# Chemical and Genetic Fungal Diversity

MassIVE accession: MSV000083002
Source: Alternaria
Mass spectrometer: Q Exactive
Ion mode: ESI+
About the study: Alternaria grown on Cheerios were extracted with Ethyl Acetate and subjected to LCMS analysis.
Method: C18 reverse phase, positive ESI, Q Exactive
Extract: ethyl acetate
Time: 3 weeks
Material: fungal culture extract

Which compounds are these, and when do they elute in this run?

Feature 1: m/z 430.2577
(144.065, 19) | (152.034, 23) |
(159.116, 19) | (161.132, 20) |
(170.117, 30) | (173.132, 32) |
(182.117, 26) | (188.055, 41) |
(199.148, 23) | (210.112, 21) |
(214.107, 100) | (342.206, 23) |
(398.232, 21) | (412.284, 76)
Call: Ion C25H36NO5+, likely [M+H]+ of C25H35NO5; structure open. It comes off at 339 s.
Peaks:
  144.065 C6H10NO3+
  152.034 C7H6NO3+
  159.116 C12H15+
  161.132 C12H17+
  170.117 C9H16NO2+
  173.132 C13H17+
  182.117 C10H16NO2+
  188.055 C7H10NO5+
  199.148 C15H19+
  210.112 C11H16NO3+
  214.107 C10H16NO4+
  342.206 C21H28NO3+ (C4H8O2 lost)
  398.232 C24H32NO4+ (CH4O lost)

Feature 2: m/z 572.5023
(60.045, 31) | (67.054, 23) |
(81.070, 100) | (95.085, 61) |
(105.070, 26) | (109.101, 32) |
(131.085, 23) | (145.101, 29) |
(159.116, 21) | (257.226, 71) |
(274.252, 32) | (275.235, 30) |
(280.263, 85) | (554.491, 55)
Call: Tentative composition C37H66NO3+. It comes off at 620 s.
Peaks:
  60.045 C2H6NO+
  67.054 C5H7+
  81.070 C6H9+
  95.085 C7H11+
  105.070 C8H9+
  109.101 C8H13+
  131.085 C10H11+
  145.101 C11H13+
  159.116 C12H15+
  257.226 C19H29+
  274.252 C19H32N+
  280.263 C18H34NO+
  554.491 C37H64NO2+ (H2O lost)

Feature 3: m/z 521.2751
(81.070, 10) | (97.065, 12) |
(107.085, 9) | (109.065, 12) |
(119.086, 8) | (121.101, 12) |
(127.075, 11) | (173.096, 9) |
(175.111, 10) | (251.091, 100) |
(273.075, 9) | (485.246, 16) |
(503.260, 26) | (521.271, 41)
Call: Ion formula C28H41O9+; adduct and structure open. It comes off at 266 s.
Peaks:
  81.070 C6H9+
  97.065 C6H9O+
  107.085 C8H11+
  109.065 C7H9O+
  119.086 C9H11+
  127.075 C7H11O2+
  173.096 C12H13O+
  175.111 C12H15O+
  251.091 C13H15O5+
  273.075 C15H13O5+
  521.271 C28H41O9+ (precursor)

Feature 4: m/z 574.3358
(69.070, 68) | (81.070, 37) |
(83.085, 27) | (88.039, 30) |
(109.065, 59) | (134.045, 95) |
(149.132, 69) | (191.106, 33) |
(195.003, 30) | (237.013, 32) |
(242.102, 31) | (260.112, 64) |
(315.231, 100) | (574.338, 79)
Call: Ion formula C32H48NO8+; adduct and structure open. It comes off at 394 s.
Peaks:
  69.070 C5H9+
  81.070 C6H9+
  83.085 C6H11+
  88.039 C3H6NO2+
  109.065 C7H9O+
  134.045 C4H8NO4+
  149.132 C11H17+
  191.106 C12H15O2+
  242.102 C11H16NO5+
  260.112 C11H18NO6+
  315.231 C21H31O2+
  574.338 C32H48NO8+ (precursor)

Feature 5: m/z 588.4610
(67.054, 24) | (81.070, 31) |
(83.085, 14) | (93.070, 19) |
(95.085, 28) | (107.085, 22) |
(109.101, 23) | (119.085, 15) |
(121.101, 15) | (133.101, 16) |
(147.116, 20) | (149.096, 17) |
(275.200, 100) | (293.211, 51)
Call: Tentative composition C36H62NO5+. It comes off at 591 s.
Peaks:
  67.054 C5H7+
  81.070 C6H9+
  83.085 C6H11+
  93.070 C7H9+
  95.085 C7H11+
  107.085 C8H11+
  109.101 C8H13+
  119.085 C9H11+
  133.101 C10H13+
  147.116 C11H15+
  149.096 C10H13O+
  275.200 C18H27O2+
  293.211 C18H29O3+

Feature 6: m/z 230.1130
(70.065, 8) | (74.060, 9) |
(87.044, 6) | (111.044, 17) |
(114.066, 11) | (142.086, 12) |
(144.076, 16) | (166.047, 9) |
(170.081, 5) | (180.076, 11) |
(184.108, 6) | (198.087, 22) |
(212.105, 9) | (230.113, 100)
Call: Ion formula C9H16N3O4+; adduct and structure open. It comes off at 24 s.
Peaks:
  70.065 C4H8N+
  74.060 C3H8NO+
  87.044 C4H7O2+
  111.044 C6H7O2+
  114.066 C4H8N3O+
  142.086 C7H12NO2+ (C2H4N2O2 lost)
  144.076 C5H10N3O2+ (C4H6O2 lost)
  170.081 C8H12NO3+ (CH4N2O lost)
  180.076 C8H10N3O2+ (CH6O2 lost)
  184.108 C8H14N3O2+ (CH2O2 lost)
  198.087 C8H12N3O3+ (CH4O lost)
  230.113 C9H16N3O4+ (precursor)

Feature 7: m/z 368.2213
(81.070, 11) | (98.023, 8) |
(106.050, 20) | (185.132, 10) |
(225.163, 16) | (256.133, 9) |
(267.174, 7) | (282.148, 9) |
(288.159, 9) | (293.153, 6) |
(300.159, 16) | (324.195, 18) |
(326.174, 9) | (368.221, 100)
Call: Ion formula C23H30NO3+; adduct and structure open. It comes off at 416 s.
Peaks:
  81.070 C6H9+
  98.023 C4H4NO2+
  106.050 C3H8NO3+
  185.132 C14H17+
  225.163 C17H21+
  256.133 C16H18NO2+
  267.174 C19H23O+
  282.148 C18H20NO2+ (C5H10O lost)
  288.159 C17H22NO3+ (C6H8 lost)
  293.153 C20H21O2+ (C3H9NO lost)
  300.159 C18H22NO3+ (C5H8 lost)
  324.195 C21H26NO2+ (C2H4O lost)
  326.174 C20H24NO3+ (C3H6 lost)
  368.221 C23H30NO3+ (precursor)

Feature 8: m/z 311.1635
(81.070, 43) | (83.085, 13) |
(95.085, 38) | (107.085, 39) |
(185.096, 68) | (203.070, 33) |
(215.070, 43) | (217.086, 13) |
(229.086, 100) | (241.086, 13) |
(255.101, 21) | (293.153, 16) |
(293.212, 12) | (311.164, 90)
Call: Ion formula C20H23O3+; adduct and structure open. It comes off at 404 s.
Peaks:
  81.070 C6H9+
  83.085 C6H11+
  95.085 C7H11+
  107.085 C8H11+
  185.096 C13H13O+
  203.070 C12H11O3+
  215.070 C13H11O3+ (C7H12 lost)
  217.086 C13H13O3+ (C7H10 lost)
  229.086 C14H13O3+ (C6H10 lost)
  241.086 C15H13O3+ (C5H10 lost)
  255.101 C16H15O3+ (C4H8 lost)
  293.153 C20H21O2+ (H2O lost)
  311.164 C20H23O3+ (precursor)

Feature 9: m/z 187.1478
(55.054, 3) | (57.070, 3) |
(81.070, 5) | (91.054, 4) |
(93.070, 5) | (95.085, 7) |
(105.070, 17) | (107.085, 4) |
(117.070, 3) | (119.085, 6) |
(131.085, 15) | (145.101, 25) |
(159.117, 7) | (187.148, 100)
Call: Ion formula C14H19+; adduct and structure open. Possibly formed in the source. It comes off at 416 s.
Peaks:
  55.054 C4H7+
  57.070 C4H9+
  81.070 C6H9+
  91.054 C7H7+ (C7H12 lost)
  93.070 C7H9+ (C7H10 lost)
  95.085 C7H11+ (C7H8 lost)
  105.070 C8H9+ (C6H10 lost)
  107.085 C8H11+ (C6H8 lost)
  117.070 C9H9+ (C5H10 lost)
  119.085 C9H11+ (C5H8 lost)
  131.085 C10H11+ (C4H8 lost)
  145.101 C11H13+ (C3H6 lost)
  159.117 C12H15+ (C2H4 lost)
  187.148 C14H19+ (precursor)

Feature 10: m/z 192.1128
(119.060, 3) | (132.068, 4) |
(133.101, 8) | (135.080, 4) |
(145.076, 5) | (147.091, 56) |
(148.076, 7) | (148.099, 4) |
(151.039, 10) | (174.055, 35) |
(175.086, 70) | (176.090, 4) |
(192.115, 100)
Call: Ion formula C10H14N3O+; adduct and structure open. It comes off at 185 s.
Peaks:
  119.060 C7H7N2+ (C3H7NO lost)
  135.080 C9H11O+ (CH3N3 lost)
  145.076 C9H9N2+ (CH5NO lost)
  147.091 C9H11N2+ (CH3NO lost)
  148.076 C9H10NO+ (CH4N2 lost)
  175.086 C10H11N2O+ (NH3 lost)
  192.115 C10H14N3O+ (precursor)

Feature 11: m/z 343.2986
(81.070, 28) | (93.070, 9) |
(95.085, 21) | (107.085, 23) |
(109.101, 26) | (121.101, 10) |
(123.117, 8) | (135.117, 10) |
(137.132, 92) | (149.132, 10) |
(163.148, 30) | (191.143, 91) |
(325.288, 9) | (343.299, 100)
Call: Ion formula C24H39O+; adduct and structure open. It comes off at 567 s.
Peaks:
  81.070 C6H9+
  93.070 C7H9+
  95.085 C7H11+
  107.085 C8H11+
  109.101 C8H13+
  123.117 C9H15+
  135.117 C10H15+
  137.132 C10H17+
  149.132 C11H17+
  163.148 C12H19+
  191.143 C13H19O+
  325.288 C24H37+ (H2O lost)
  343.299 C24H39O+ (precursor)

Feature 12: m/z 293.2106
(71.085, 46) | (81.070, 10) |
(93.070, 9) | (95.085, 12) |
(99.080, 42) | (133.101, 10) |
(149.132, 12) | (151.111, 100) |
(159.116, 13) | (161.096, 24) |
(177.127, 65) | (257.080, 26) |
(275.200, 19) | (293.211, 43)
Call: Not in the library, but it fragments like FA 18:3;O offset by -2.0157 = -H2. Ion C18H29O3+, neutral C18H28O3. The link is tentative. It comes off at 322 s.
Peaks:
  71.085 C5H11+
  81.070 C6H9+
  93.070 C7H9+
  95.085 C7H11+
  99.080 C6H11O+
  133.101 C10H13+
  149.132 C11H17+
  151.111 C10H15O+
  159.116 C12H15+
  161.096 C11H13O+
  177.127 C12H17O+
  275.200 C18H27O2+ (H2O lost)
  293.211 C18H29O3+ (precursor)

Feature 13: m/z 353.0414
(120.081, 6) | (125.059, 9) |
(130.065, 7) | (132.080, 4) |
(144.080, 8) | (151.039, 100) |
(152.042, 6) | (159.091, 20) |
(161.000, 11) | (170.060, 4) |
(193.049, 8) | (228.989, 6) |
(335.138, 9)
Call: Ion C16H14ClO7+, likely [M+H]+ of C16H13ClO7; structure open. It comes off at 206 s.
Peaks:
  125.059 C7H9O2+
  151.039 C8H7O3+
  161.000 C6H6ClO3+
  193.049 C10H9O4+
  228.989 C9H6ClO5+

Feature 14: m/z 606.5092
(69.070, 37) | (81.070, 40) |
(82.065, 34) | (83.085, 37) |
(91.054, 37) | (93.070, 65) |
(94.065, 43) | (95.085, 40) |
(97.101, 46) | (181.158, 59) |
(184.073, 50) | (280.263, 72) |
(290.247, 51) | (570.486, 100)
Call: The ion is best explained as C37H68NO5+. It comes off at 510 s.
Peaks:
  69.070 C5H9+
  81.070 C6H9+
  82.065 C5H8N+
  83.085 C6H11+
  91.054 C7H7+
  93.070 C7H9+
  94.065 C6H8N+
  95.085 C7H11+
  97.101 C7H13+
  181.158 C12H21O+
  184.073 C9H12O4+•
  280.263 C18H34NO+
  290.247 C19H32NO+
  570.486 C37H64NO3+ (2 H2O lost)

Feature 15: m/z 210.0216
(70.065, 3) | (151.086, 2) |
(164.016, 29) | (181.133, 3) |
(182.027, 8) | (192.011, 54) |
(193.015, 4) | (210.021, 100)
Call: Ion C9H8NO3S+, likely [M+H]+ of C9H7NO3S; structure open. It comes off at 141 s.
Peaks:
  164.016 C8H6NOS+ (CH2O2 lost)
  182.027 C8H8NO2S+ (CO lost)
  192.011 C9H6NO2S+ (H2O lost)
  210.021 C9H8NO3S+ (precursor)

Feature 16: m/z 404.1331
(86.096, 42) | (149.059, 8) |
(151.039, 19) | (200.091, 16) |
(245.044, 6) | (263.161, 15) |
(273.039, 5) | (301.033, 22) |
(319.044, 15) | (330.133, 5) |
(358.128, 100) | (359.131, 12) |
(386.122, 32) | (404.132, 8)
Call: Ion C20H22NO8+, likely [M+H]+ of C20H21NO8; structure open. It comes off at 241 s.
Peaks:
  86.096 C5H12N+
  149.059 C9H9O2+
  151.039 C8H7O3+
  200.091 C9H14NO4+
  245.044 C13H9O5+
  273.039 C14H9O6+
  301.033 C15H9O7+
  319.044 C15H11O8+ (C5H11N lost)
  330.133 C18H20NO5+ (C2H2O3 lost)
  358.128 C19H20NO6+ (CH2O2 lost)
  386.122 C20H20NO7+ (H2O lost)
  404.132 C20H22NO8+ (precursor)

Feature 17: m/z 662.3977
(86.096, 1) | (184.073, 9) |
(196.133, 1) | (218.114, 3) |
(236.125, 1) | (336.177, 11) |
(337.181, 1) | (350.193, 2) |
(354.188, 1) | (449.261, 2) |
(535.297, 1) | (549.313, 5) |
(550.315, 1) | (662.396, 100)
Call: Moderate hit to Enniatin B, CC(C)C1OC(=O)C(C(C)C)N(C)C(=O)C(C(C)C)OC(=O)C(C(C)C)N(C)C(=O)C(C(C)C)OC(=O)C(C(C)C)N(C)C1=O; C33H57N3O9 as [M+Na]+. The formula is firmer than the structure. It comes off at 443 s.
Peaks:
  86.096 C5H12N+
  196.133 C11H18NO2+
  218.114 C11H17NNaO2+
  236.125 C11H19NNaO3+
  354.188 C16H29NNaO6+
  449.261 C22H38N2NaO6+
  549.313 C27H46N2NaO8+
  662.396 C33H57N3NaO9+ (precursor)

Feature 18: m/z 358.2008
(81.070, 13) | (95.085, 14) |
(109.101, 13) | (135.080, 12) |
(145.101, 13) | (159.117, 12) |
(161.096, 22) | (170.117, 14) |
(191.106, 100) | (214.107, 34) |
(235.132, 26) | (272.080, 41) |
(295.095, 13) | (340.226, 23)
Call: Ion formula C21H28NO4+; adduct and structure open. It comes off at 376 s.
Peaks:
  81.070 C6H9+
  95.085 C7H11+
  109.101 C8H13+
  135.080 C9H11O+
  145.101 C11H13+
  159.117 C12H15+
  161.096 C11H13O+
  170.117 C9H16NO2+
  191.106 C12H15O2+
  214.107 C10H16NO4+
  235.132 C14H19O3+

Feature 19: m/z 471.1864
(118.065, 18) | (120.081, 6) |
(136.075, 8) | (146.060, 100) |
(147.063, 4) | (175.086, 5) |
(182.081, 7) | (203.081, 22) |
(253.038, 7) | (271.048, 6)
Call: Ion C23H27N4O7+, likely [M+H]+ of C23H26N4O7; structure open. It comes off at 157 s.
Peaks:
  118.065 C8H8N+
  120.081 C8H10N+
  136.075 C8H10NO+
  146.060 C9H8NO+
  175.086 C10H11N2O+
  182.081 C9H12NO3+
  203.081 C11H11N2O2+

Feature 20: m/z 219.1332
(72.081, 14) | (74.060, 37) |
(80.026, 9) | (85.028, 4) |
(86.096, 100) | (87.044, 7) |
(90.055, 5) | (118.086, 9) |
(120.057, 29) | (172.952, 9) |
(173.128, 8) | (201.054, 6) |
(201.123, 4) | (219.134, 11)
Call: Ion C9H19N2O4+, likely [M+H]+ of C9H18N2O4; structure open. Class: Carboxylic acids and derivatives. It comes off at 22 s.
Candidates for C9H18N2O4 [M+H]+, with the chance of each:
  Leu-Ser, CC(C)CC(N)C(=O)NC(CO)C(=O)O 14%
  isoleucylserine, CCC(C)C(N)C(=O)NC(CO)C(=O)O 7%
  other 79%
Peaks:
  72.081 C4H10N+
  74.060 C3H8NO+
  85.028 C4H5O2+
  86.096 C5H12N+
  87.044 C4H7O2+
  90.055 C3H8NO2+
  118.086 C5H12NO2+
  120.057 C8H8O+•
  173.128 C8H17N2O2+ (CH2O2 lost)
  201.123 C9H17N2O3+ (H2O lost)
  219.134 C9H19N2O4+ (precursor)

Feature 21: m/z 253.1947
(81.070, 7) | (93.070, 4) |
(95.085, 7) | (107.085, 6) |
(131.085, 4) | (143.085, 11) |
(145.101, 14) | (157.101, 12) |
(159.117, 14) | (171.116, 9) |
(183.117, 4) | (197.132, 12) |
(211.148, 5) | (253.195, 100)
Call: Ion formula C19H25+; adduct and structure open. It comes off at 485 s.
Candidates, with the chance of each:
  Dehydroepiandrosterone, CC12CCC3C(CC=C4CC(O)CCC43C)C1CCC2=O as [M+H-2H2O]+ 44%
  Cc1ccc2c(c1)C(O)CC1C2CCC2(C)CCCC12 as [M+H-H2O]+ 3%
  other 53%
Peaks:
  81.070 C6H9+
  93.070 C7H9+
  95.085 C7H11+
  107.085 C8H11+
  131.085 C10H11+
  143.085 C11H11+
  145.101 C11H13+
  157.101 C12H13+ (C7H12 lost)
  159.117 C12H15+ (C7H10 lost)
  171.116 C13H15+ (C6H10 lost)
  183.117 C14H15+ (C5H10 lost)
  197.132 C15H17+ (C4H8 lost)
  211.148 C16H19+ (C3H6 lost)
  253.195 C19H25+ (precursor)

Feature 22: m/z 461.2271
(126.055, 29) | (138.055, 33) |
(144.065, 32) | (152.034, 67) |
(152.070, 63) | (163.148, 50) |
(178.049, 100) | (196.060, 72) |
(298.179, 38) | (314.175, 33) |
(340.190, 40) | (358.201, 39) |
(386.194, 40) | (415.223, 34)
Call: Tentative composition C24H33N2O7+. It comes off at 371 s.
Peaks:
  126.055 C6H8NO2+
  138.055 C7H8NO2+
  144.065 C6H10NO3+
  152.034 C7H6NO3+
  152.070 C8H10NO2+
  163.148 C12H19+
  178.049 C9H8NO3+
  196.060 C9H10NO4+
  298.179 C19H24NO2+
  314.175 C19H24NO3+
  340.190 C21H26NO3+
  358.201 C21H28NO4+
  386.194 C22H28NO5+ (C2H5NO2 lost)
  415.223 C23H31N2O5+ (CH2O2 lost)

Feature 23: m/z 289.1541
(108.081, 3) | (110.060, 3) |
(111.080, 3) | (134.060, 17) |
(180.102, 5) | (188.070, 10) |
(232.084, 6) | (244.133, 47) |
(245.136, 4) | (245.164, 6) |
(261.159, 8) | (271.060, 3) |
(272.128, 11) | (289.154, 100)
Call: Ion C16H21N2O3+, likely [M+H]+ of C16H20N2O3; structure open. It comes off at 264 s.
Peaks:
  108.081 C7H10N+
  110.060 C6H8NO+
  111.080 C7H11O+
  134.060 C8H8NO+
  180.102 C10H14NO2+
  188.070 C11H10NO2+
  232.084 C12H12N2O3+•
  244.133 C15H18NO2+ (CH3NO lost)
  245.164 C15H21N2O+ (CO2 lost)
  261.159 C15H21N2O2+ (CO lost)
  272.128 C16H18NO3+ (NH3 lost)
  289.154 C16H21N2O3+ (precursor)

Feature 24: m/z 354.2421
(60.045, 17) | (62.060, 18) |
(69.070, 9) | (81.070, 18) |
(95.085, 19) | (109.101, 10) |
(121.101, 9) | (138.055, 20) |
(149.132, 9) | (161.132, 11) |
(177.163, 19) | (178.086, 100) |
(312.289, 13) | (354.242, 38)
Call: Ion formula C23H32NO2+; adduct and structure open. It comes off at 505 s.
Peaks:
  60.045 C2H6NO+
  62.060 C2H8NO+
  69.070 C5H9+
  81.070 C6H9+
  95.085 C7H11+
  109.101 C8H13+
  138.055 C7H8NO2+
  149.132 C11H17+
  161.132 C12H17+
  177.163 C13H21+
  178.086 C10H12NO2+
  354.242 C23H32NO2+ (precursor)

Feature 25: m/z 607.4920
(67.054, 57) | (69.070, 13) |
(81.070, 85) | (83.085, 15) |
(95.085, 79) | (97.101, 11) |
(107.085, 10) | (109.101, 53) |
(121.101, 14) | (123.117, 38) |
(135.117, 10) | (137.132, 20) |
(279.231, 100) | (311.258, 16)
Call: Tentative composition C37H67O6+. It comes off at 566 s.
Peaks:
  67.054 C5H7+
  69.070 C5H9+
  81.070 C6H9+
  83.085 C6H11+
  95.085 C7H11+
  97.101 C7H13+
  107.085 C8H11+
  109.101 C8H13+
  123.117 C9H15+
  135.117 C10H15+
  137.132 C10H17+
  279.231 C18H31O2+
  311.258 C19H35O3+

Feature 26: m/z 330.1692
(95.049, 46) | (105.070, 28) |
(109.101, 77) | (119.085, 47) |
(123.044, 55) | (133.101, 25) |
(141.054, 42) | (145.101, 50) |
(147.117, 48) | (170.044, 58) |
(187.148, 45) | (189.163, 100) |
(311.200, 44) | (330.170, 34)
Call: Ion formula C19H24NO4+; adduct and structure open. It comes off at 270 s.
Peaks:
  95.049 C6H7O+
  105.070 C8H9+
  109.101 C8H13+
  119.085 C9H11+
  123.044 C7H7O2+
  133.101 C10H13+
  141.054 C7H9O3+
  145.101 C11H13+
  147.117 C11H15+
  170.044 C7H8NO4+
  187.148 C14H19+
  189.163 C14H21+
  330.170 C19H24NO4+ (precursor)

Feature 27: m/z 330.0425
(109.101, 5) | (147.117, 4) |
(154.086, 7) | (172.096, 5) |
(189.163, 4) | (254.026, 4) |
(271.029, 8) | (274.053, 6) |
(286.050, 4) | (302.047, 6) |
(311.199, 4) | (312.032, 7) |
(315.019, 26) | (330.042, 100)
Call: Ion C16H12NO5S+, likely [M+H]+ of C16H11NO5S; structure open. It comes off at 227 s.
Peaks:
  254.026 C14H8NO2S+ (C2H4O3 lost)
  271.029 C14H9NO3S+•
  274.053 C14H12NO3S+ (C2O2 lost)
  302.047 C15H12NO4S+ (CO lost)
  312.032 C16H10NO4S+ (H2O lost)
  315.019 C15H9NO5S+•
  330.042 C16H12NO5S+ (precursor)

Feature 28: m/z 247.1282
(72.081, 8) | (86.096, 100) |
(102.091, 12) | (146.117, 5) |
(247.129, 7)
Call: Ion C10H19N2O5+, likely [M+H]+ of C10H18N2O5; structure open. It comes off at 25 s.
Candidates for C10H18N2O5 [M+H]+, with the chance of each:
  Ile-Asp, CCC(C)C(N)C(=O)NC(CC(=O)O)C(=O)O 14%
  Leu-Asp, CC(C)CC(N)C(=O)NC(CC(=O)O)C(=O)O 12%
  Asp-Ile, CCC(C)C(NC(=O)C(N)CC(=O)O)C(=O)O 3%
  other 71%
Peaks:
  72.081 C4H10N+
  86.096 C5H12N+
  102.091 C5H12NO+
  146.117 C7H16NO2+
  247.129 C10H19N2O5+ (precursor)

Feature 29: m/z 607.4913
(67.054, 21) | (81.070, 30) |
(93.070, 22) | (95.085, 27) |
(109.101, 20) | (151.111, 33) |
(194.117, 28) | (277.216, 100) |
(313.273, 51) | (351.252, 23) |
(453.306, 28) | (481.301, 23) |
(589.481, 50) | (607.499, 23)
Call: Tentative composition C37H67O6+. It comes off at 625 s.
Peaks:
  67.054 C5H7+
  81.070 C6H9+
  93.070 C7H9+
  95.085 C7H11+
  109.101 C8H13+
  151.111 C10H15O+
  277.216 C18H29O2+
  313.273 C19H37O3+
  351.252 C21H35O4+
  589.481 C37H65O5+ (H2O lost)
